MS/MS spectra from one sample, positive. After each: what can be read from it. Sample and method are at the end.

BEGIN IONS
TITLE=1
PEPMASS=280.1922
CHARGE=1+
93.072 71 C7H9+
122.060 74 C7H8NO+
125.085 54
136.076 70 C8H10NO+
137.099 63 C9H13O+
159.116 56 C12H15+
164.107 53 C10H14NO+
164.143 52 C11H18N+
165.091 141 C10H13O2+
177.116 86
178.121 185
179.130 153
190.123 243 C12H16NO+ (loss of C4H10O2)
192.138 175 C12H18NO+ (loss of C4H8O2)
206.123 59
224.130 54 C12H18NO3+ (loss of C4H8)
234.187 999 C15H24NO+ (loss of CH2O2)
235.190 68
262.181 616 C16H24NO2+ (loss of H2O)
263.184 81
278.246 65
280.192 747 C16H26NO3+ precursor
END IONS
Likely formula C16H25NO3 ([M+H]+, ion C16H26NO3+). Retention 288 s.

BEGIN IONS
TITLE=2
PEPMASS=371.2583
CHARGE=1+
131.084 197
133.101 353 C10H13+
135.119 206 C10H15+
145.103 228 C11H13+
147.115 174
155.087 198 C12H11+
157.102 346 C12H13+
159.118 232 C12H15+
171.117 259 C13H15+
185.133 190 C14H17+
197.131 375 C15H17+
199.147 202 C15H19+
211.148 233 C16H19+
223.148 208 C17H19+
227.143 291 C16H19O+
241.159 163 C17H21O+
299.201 163 C20H27O2+ (loss of C4H8O)
311.202 173 C21H27O2+ (loss of C3H8O)
317.225 175 C24H29+ (loss of 3 H2O)
335.236 702 C24H31O+ (loss of 2 H2O)
353.248 999 C24H33O2+ (loss of H2O)
371.259 374 C24H35O3+ precursor
END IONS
Composition C24H35O3+; not identified further. Retention 295 s.

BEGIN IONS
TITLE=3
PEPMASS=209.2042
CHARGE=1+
95.062 91 C5H7N2+
96.069 28
105.036 70
109.077 52 C6H9N2+
110.084 13
139.125 88 C8H15N2+ (loss of C5H10)
149.062 26
152.133 540
153.137 52
165.141 102 C10H17N2+ (loss of C3H8)
166.147 24
209.204 999 C13H25N2+ precursor
END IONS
Likely formula C13H24N2 ([M+H]+, ion C13H25N2+). Retention 264 s.
Candidates for C13H24N2 [M+H]+, with the chance of each: 2,5-dipentyl-1H-imidazole, CCCCCc1cnc(CCCCC)[nH]1: 0.24; 3,5-dipentyl-1H-pyrazole, CCCCCc1cc(CCCCC)[nH]n1: 0.09; 4,5-dipentyl-1H-imidazole, CCCCCc1nc[nH]c1CCCCC: 0.08; none of these: 0.59

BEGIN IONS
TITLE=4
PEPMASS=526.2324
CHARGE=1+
86.098 30
116.074 30
130.066 85 C9H8N+
132.081 62 C9H10N+
136.078 37
144.080 91 C10H10N+
151.040 41 C8H7O3+
159.092 999 C10H11N2+
160.095 133
170.060 37
181.047 30
187.088 61 C11H11N2O+
203.087 50 C16H11+
213.124 277 C10H17N2O3+
260.140 35
281.137 51
327.147 39
337.110 37
351.136 155
352.140 44
368.160 44
523.270 34
END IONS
Likely formula C26H31N5O7 ([M+H]+, ion C26H32N5O7+). Class: Polypeptides. Retention 190 s.
Candidates for C26H31N5O7 [M+H]+, with the chance of each: CC(O)C(NC(=O)CN)C(=O)NC(Cc1c[nH]c2ccccc12)C(=O)NC(Cc1ccc(O)cc1)C(=O)O (in silico): 0.19; none of these: 0.81

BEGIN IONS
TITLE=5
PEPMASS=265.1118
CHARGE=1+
81.045 74 C4H5N2+
98.975 26
104.107 373
113.029 26
122.071 999 C6H8N3+
123.073 49
126.037 25 C6H8NS+
144.048 379 C6H10NOS+
145.050 29
END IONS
Level 3: C12H17N4OS | [M]+ | Thiamine or isomer | Cc1ncc(C[n+]2csc(CCO)c2C)c(=N)[nH]1. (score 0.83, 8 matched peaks). Retention 14 s.

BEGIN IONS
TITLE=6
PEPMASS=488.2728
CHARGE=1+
86.097 450 C5H12N+
130.049 405 C5H8NO3+
147.077 999 C5H11N2O3+
148.080 52
156.104 75 C8H14NO2+
173.078 83
183.111 97 C4H15N4O4+
197.012 58
201.124 645 C9H17N2O3+
202.129 102
229.119 275 C10H17N2O4+
260.160 396 C11H22N3O4+
296.196 62
342.206 126 C16H28N3O5+
371.077 60
375.186 59 C15H27N4O7+
399.077 56
488.275 107 C21H38N5O8+ precursor
END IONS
Likely formula C21H37N5O8 ([M+H]+, ion C21H38N5O8+). Retention 140 s.

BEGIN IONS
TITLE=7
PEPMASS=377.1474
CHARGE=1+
86.100 21
121.065 29
149.060 112 C9H9O2+
172.088 158 C10H10N3+
198.068 22
200.083 53 C11H10N3O+
215.105 22
216.076 135
243.088 999
244.091 65
375.184 21
377.147 343 C17H21N4O6+ precursor
END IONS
[M+H]+ of C17H20N4O6: Riboflavin, Cc1cc2nc3c(=O)[nH]c(=O)nc-3n(CC(O)C(O)C(O)CO)c2cc1C. Retention 169 s.
Candidates for C17H20N4O6 [M+H]+, with the chance of each: Riboflavin, Cc1cc2nc3c(=O)[nH]c(=O)nc-3n(CC(O)C(O)C(O)CO)c2cc1C: 0.94; none of these: 0.06

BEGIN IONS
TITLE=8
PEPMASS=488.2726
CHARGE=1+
83.050 50 C5H7O+
89.060 84 C4H9O2+
99.045 185 C5H7O2+
101.026 58
133.087 163 C6H13O3+
143.109 55 C8H15O2+
145.050 999 C6H9O4+
145.085 100 C7H13O3+
146.053 50
149.061 81 C9H9O2+
162.058 62
177.108 48
181.050 56 C9H9O4+
189.077 110 C8H13O5+
233.102 256 C10H17O6+
243.134 55
261.090 88 C18H13O2+
269.186 72
277.134 93
321.155 60
453.237 113 C20H37O11+ (loss of H2O + NH3)
485.282 58
END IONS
Likely formula C20H38O12 ([M+NH4]+, ion C20H42NO12+). Retention 197 s.
Candidates for C20H38O12 [M+NH4]+, with the chance of each: O=C(O)CCC(=O)OCCOCCOCCOCCOCCOCCOCCOCCO (in silico): 0.19; none of these: 0.81

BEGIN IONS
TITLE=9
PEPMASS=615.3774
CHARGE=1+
129.092 65
141.019 36 C6H5O4+
145.102 33 C11H13+
147.117 30 C11H15+
159.118 41 C12H15+
161.133 33 C12H17+
213.165 45 C16H21+
215.181 37 C16H23+
227.180 47 C17H23+
241.195 53 C18H25+
253.196 94
255.210 47 C19H27+
281.228 40
323.276 49
349.291 106
367.302 202
368.303 45
385.312 999 C26H41O2+
386.316 314
387.320 38
403.323 185 C26H43O3+
404.326 65
END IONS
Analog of Cholic acid glucuronide (CC(CCC(=O)O)C1CCC2C3C(O)CC4CC(OC5OC(C(=O)O)C(O)C(O)C5O)CCC4(C)C3CC(O)C12C); mass difference +30.0470, +C2H6. That gives C32H54O11 ([M+H]+). The link is tentative. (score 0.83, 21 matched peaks). Retention 285 s.

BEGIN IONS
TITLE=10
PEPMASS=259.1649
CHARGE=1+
84.046 71 C4H6NO+
95.063 55
96.068 41
98.061 54 C5H8NO+
108.070 62
109.075 62 C6H9N2+
124.064 43
151.123 176 C9H15N2+
152.131 639
153.137 122
165.140 351 C10H17N2+ (loss of C2H6O4)
166.142 66
179.116 107
180.127 42
181.133 999 C10H17N2O+ (loss of C2H6O3)
182.137 120
193.134 236 C11H17N2O+ (loss of CH6O3)
195.148 73 C11H19N2O+ (loss of CH2O2 + H2O)
211.143 379 C11H19N2O2+ (loss of CH4O2)
212.148 46
223.144 365 C12H19N2O2+ (loss of 2 H2O)
241.155 110 C12H21N2O3+ (loss of H2O)
END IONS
Likely formula C12H22N2O4 ([M+H]+, ion C12H23N2O4+). Retention 42 s.
Candidates for C12H22N2O4 [M+H]+, with the chance of each: CCCCCc1ncc(C(O)C(O)C(O)CO)[nH]1 (in silico): 0.21; none of these: 0.79

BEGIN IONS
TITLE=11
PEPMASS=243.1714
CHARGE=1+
95.060 55 C5H7N2+
108.068 155
122.085 56
137.059 66
140.046 62
151.123 633 C9H15N2+ (loss of C3H8O3)
152.130 237
153.137 77
165.139 999 C10H17N2+ (loss of C2H6O3)
166.143 162
179.153 166 C11H19N2+ (loss of CH2O2 + H2O)
181.050 84
181.135 96 C10H17N2O+ (loss of C2H6O2)
195.148 164
202.108 47
207.149 254 C12H19N2O+ (loss of 2 H2O)
208.153 62
217.074 78
223.142 87
225.161 325 C12H21N2O2+ (loss of H2O)
241.154 68
243.170 322 C12H23N2O3+ precursor
END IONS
Likely formula C12H22N2O3 ([M+H]+, ion C12H23N2O3+). Retention 71 s.

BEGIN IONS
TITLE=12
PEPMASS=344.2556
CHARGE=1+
86.098 999 C5H12N+
87.102 50
105.034 521 C7H5O+
106.037 36
149.071 32
163.076 470 C10H11O2+
164.080 67
181.051 179 C9H9O4+
182.054 37
199.182 462 C11H23N2O+
200.185 63
219.149 79
227.177 30
231.172 113 C11H23N2O3+
237.161 136
239.177 71 C13H23N2O2+
253.154 60
255.171 294 C13H23N2O3+ (loss of C4H11NO)
256.178 44
261.162 46
279.170 55
325.214 115
END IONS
Likely formula C17H33N3O4 ([M+H]+, ion C17H34N3O4+). Retention 190 s.
Candidates for C17H33N3O4 [M+H]+, with the chance of each: Leu-Leu-Val, CC(C)CC(N)C(=O)NC(CC(C)C)C(=O)NC(C(=O)O)C(C)C: 0.06; Ile-Leu-Val, CCC(C)C(N)C(=O)NC(CC(C)C)C(=O)NC(C(=O)O)C(C)C: 0.03; Leu-Ile-Val, CCC(C)C(NC(=O)C(N)CC(C)C)C(=O)NC(C(=O)O)C(C)C: 0.03; none of these: 0.88

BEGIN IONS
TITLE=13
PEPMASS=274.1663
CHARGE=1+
86.062 137 C4H8NO+
87.045 77 C4H7O2+
95.085 22
112.076 69 C6H10NO+
114.056 999 C5H8NO2+
115.058 78
135.054 29
142.051 265 C6H8NO3+
160.061 120 C6H10NO4+
184.135 34
215.024 27
259.150 30
END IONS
Likely formula C13H23NO5 ([M+H]+, ion C13H24NO5+). Retention 166 s.
Candidates for C13H23NO5 [M+H]+, with the chance of each: CCCCCC(=O)CC(NCCCC(=O)O)C(=O)O (in silico): 0.21; none of these: 0.79

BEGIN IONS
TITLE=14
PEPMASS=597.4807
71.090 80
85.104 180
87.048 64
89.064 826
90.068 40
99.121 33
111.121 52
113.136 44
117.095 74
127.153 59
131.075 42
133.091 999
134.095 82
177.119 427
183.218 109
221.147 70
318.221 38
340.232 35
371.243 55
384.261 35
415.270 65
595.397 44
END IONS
No confident match or formula. Retention 444 s.

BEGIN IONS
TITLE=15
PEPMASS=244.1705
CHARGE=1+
81.072 54 C6H9+
91.055 46 C7H7+
93.071 124 C7H9+
95.050 110 C6H7O+
97.102 71 C7H13+
103.054 254 C8H7+
105.043 90
105.070 67 C8H9+
107.087 136 C8H11+
109.064 45 C7H9O+
121.065 999 C8H9O+
123.083 45
124.113 124 C8H14N+
125.100 59
133.065 68 C9H9O+
END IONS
Composition C16H22NO+; not identified further. Retention 207 s.

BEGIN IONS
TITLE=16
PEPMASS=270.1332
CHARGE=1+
91.055 54 C7H7+
93.071 102 C7H9+
95.050 30 C6H7O+
103.054 93 C8H7+
105.045 30
121.065 999 C8H9O+
122.068 59
132.067 77 C5H10NO3+
136.064 22
137.044 27
252.123 192 C13H18NO4+ (loss of H2O)
253.125 29
END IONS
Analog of 3-hydroxypentanoyl tyramine (CCC(O)CC(=O)NCCc1ccc(O)cc1); mass difference +31.9898, +O2. So [M+H]+ of C13H19NO5. Reads as two more oxygens. The formula is firmer than the structure. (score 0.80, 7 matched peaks). Retention 26 s.

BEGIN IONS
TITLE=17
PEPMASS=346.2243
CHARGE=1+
85.029 999 C4H5O2+
86.099 90
105.034 400 C7H5O+
106.038 169
111.118 102 C8H15+
121.065 163 C8H9O+
121.102 219 C9H13+
137.061 143 C8H9O2+
139.112 688 C9H15O+
144.103 220 C7H14NO2+
149.060 94 C9H9O2+
149.098 92 C10H13O+
163.075 219 C10H11O2+
164.078 137
181.098 172
182.060 94
185.117 239 C10H17O3+
203.130 554 C10H19O4+
241.144 236 C13H21O4+
269.139 105 C14H21O5+ (loss of C3H11NO)
287.148 205 C14H23O6+ (loss of C3H9N)
346.224 977 C17H32NO6+ precursor
END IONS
Fragments are those of a acylcarnitine. Mass fits CAR 10:1;O2, C17H31NO6, as [M+H]+. The places of the oxygens and of any double bond are not determined. Retention 208 s.

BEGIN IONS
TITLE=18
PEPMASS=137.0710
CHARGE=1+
65.040 37 C5H5+ (loss of C2H4N2O)
77.039 120 C6H5+ (loss of CH4N2O)
78.034 114 C5H4N+ (loss of C2H5NO)
79.042 92
80.050 47 C5H6N+ (loss of C2H3NO)
91.054 134
92.050 214 C6H6N+ (loss of CH3NO)
93.057 220
94.043 49
94.065 852 C6H8N+ (loss of HNCO)
95.049 148 C6H7O+ (loss of CH2N2)
95.068 77
96.045 186 C5H6NO+ (loss of C2H3N)
103.055 300
105.045 275 C6H5N2+ (loss of CH4O)
106.049 36
108.045 46 C6H6NO+ (loss of CH3N)
109.074 39
110.059 139 C6H8NO+ (loss of HCN)
119.034 58
121.066 273
137.071 999 C7H9N2O+ precursor
END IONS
Composition C7H9N2O+; not identified further. Class: Pyridines and derivatives. Retention 17 s.
Candidates for C7H9N2O [M]+, with the chance of each: 1-Methylnicotinamide, C[n+]1cccc(C(N)=O)c1: 0.42; none of these: 0.58

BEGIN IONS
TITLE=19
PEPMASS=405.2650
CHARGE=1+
97.102 139 C7H13+
107.086 146 C8H11+
125.097 302 C8H13O+
145.101 150 C11H13+
147.117 159 C11H15+
159.118 207 C12H15+
183.117 154 C14H15+
185.133 173 C14H17+
189.115 179 C9H17O4+
195.118 220 C15H15+
197.133 182 C15H17+
211.151 132 C16H19+
217.147 153 C11H21O4+
243.141 208 C16H19O2+
245.141 193 C12H21O5+
305.228 593 C23H29+
323.240 517 C23H31O+ (loss of CH6O4)
333.223 295 C24H29O+ (loss of H8O4)
351.236 999 C24H31O2+ (loss of 3 H2O)
352.237 217
369.246 487 C24H33O3+ (loss of 2 H2O)
387.256 148 C24H35O4+ (loss of H2O)
END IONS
Likely formula C24H36O5 ([M+H]+, ion C24H37O5+). Retention 280 s.
Candidates for C24H36O5 [M+H]+, with the chance of each: 3a-7,12-diketo-cholanic-acid, CC(CCC(=O)O)C1CCC2C3C(=O)CC4CC(O)CCC4(C)C3CC(=O)C12C: 0.15; none of these: 0.85

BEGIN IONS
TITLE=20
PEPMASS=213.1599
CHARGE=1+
77.040 32
84.960 37
95.057 93
105.035 409 C7H5O+
106.038 79
108.068 516
109.075 58 C6H9N2+
134.098 76 C9H12N+ (loss of C2H9NO2)
138.075 28
139.125 28
149.058 203
150.062 32
151.123 733 C9H15N2+ (loss of C2H6O2)
152.130 211
153.138 41 C9H17N2+ (loss of C2H4O2)
165.139 999 C10H17N2+ (loss of CH4O2)
166.145 116
167.025 24
177.139 47 C11H17N2+ (loss of 2 H2O)
195.148 516 C11H19N2O+ (loss of H2O)
211.143 32
213.160 239 C11H21N2O2+ precursor
END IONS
Composition C11H21N2O2+; not identified further. Retention 86 s.

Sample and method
Source: Homo sapiens
MS platform: maXis
Preparation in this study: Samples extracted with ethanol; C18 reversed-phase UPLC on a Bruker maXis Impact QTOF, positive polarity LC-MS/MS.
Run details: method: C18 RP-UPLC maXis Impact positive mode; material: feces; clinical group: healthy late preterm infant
